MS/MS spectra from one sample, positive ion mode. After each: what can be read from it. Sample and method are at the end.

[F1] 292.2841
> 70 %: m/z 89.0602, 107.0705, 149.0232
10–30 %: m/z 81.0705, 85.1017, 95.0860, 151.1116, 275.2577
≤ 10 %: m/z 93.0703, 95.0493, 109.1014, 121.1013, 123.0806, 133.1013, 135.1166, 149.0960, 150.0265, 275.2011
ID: Ion formula C16H38NO3+; adduct and structure open. Another ion of the same compound would help confirm this. Confidence 0.96. Retention 5.3 min.
Assigned peaks: 81.0705 = C6H9+; 85.1017 = C6H13+; 93.0703 = C7H9+ (loss of C9H29NO3); 95.0860 = C7H11+ (loss of C9H27NO3); 107.0705 = C4H11O3+ (loss of C12H27N); 109.1014 = C8H13+ (loss of C8H25NO3); 121.1013 = C9H13+ (loss of C7H25NO3); 135.1166 = C10H15+ (loss of C6H23NO3); 275.2577 = C16H35O3+ (loss of NH3)

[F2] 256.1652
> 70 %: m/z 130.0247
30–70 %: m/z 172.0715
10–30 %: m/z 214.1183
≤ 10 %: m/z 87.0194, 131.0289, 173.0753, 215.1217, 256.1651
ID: Likely formula C12H21N3O3 ([M+H]+, ion C12H22N3O3+). Confidence 0.97. Retention 5.2 min.
Structure candidates for C12H21N3O3 [M+H]+, most likely first: 1,3,5-tri(propan-2-yl)-1,3,5-triazinane-2,4,6-trione, CC(C)n1c(=O)n(C(C)C)c(=O)n(C(C)C)c1=O: 36%; 1,3,5-tripropyl-1,3,5-triazinane-2,4,6-trione, CCCn1c(=O)n(CCC)c(=O)n(CCC)c1=O: 13%; 2,4,6-tri(propan-2-yloxy)-1,3,5-triazine, CC(C)Oc1nc(OC(C)C)nc(OC(C)C)n1: 5%; CC(C)N=c1on(C(C)C)c(=O)n(C(C)C)c1=O: 4%; 2,4,6-tripropoxy-1,3,5-triazine, CCCOc1nc(OCCC)nc(OCCC)n1: 4%; something else: 38%
Assigned peaks: 130.0247 = C3H4N3O3+ (loss of C9H18); 172.0715 = C6H10N3O3+ (loss of C6H12); 214.1183 = C9H16N3O3+ (loss of C3H6); 256.1651 = precursor

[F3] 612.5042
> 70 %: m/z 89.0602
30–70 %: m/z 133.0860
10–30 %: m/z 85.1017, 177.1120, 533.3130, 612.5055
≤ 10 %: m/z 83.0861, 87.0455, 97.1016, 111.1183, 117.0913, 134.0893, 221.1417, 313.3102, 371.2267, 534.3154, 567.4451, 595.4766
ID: Likely formula C32H66O9 ([M+NH4]+, ion C32H70NO9+). Likely class: Organooxygen compounds. Confidence 0.98. Retention 6.0 min.
Structure candidates for C32H66O9 [M+NH4]+, most likely first: CCCCCCCCCCCCCCCCOCCOCCOCCOCCOCCOCCOCCOCCO: 43%; something else: 57%
Assigned peaks: 83.0861 = C6H11+; 85.1017 = C6H13+; 97.1016 = C7H13+; 117.0913 = C6H13O2+; 371.2267 = C16H35O9+; 567.4451 = C30H63O9+ (loss of C2H7N); 595.4766 = C32H67O9+ (loss of NH3); 612.5055 = precursor

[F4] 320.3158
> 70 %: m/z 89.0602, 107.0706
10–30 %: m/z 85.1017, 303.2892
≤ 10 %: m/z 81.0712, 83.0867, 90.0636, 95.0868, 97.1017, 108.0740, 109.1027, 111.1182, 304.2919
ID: Likely formula C18H38O3 ([M+NH4]+, ion C18H42NO3+). Confidence 0.94. Retention 5.8 min.
Structure candidates for C18H38O3 [M+NH4]+, most likely first: 2-(2-tetradecoxyethoxy)ethanol, CCCCCCCCCCCCCCOCCOCCO: 25%; CC(C)CCCCCCCCCCCOCCOCCO (in silico): 4%; something else: 71%
Assigned peaks: 85.1017 = C6H13+; 107.0706 = C4H11O3+; 303.2892 = C18H39O3+ (loss of NH3)

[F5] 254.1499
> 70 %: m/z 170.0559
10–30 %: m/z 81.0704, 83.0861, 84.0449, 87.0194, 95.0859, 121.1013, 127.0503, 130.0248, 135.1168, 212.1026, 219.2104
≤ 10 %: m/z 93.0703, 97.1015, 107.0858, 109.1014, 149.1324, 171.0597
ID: Likely formula C12H19N3O3 ([M+H]+, ion C12H20N3O3+). Confidence 0.94. Retention 5.1 min.
Assigned peaks: 81.0704 = C6H9+ (loss of C6H11N3O3); 83.0861 = C6H11+ (loss of C6H9N3O3); 84.0449 = C4H6NO+ (loss of C8H14N2O2); 87.0194 = C2H3N2O2+ (loss of C10H17NO); 93.0703 = C7H9+ (loss of C5H11N3O3); 95.0859 = C7H11+ (loss of C5H9N3O3); 97.1015 = C7H13+ (loss of C5H7N3O3); 107.0858 = C8H11+ (loss of C4H9N3O3); 109.1014 = C8H13+ (loss of C4H7N3O3); 121.1013 = C9H13+ (loss of C3H7N3O3); 127.0503 = C5H7N2O2+ (loss of C7H13NO); 130.0248 = C3H4N3O3+ (loss of C9H16); 135.1168 = C10H15+ (loss of C2H5N3O3); 149.1324 = C11H17+ (loss of CH3N3O3); 170.0559 = C6H8N3O3+ (loss of C6H12); 212.1026 = C9H14N3O3+ (loss of C3H6)

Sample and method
Listed for the study as a whole: Homo sapiens, environmental samples
Instrument: Orbitrap (Q-Exactive)
Study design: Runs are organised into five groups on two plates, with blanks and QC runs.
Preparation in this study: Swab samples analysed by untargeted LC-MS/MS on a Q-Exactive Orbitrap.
Material: swab
MassIVE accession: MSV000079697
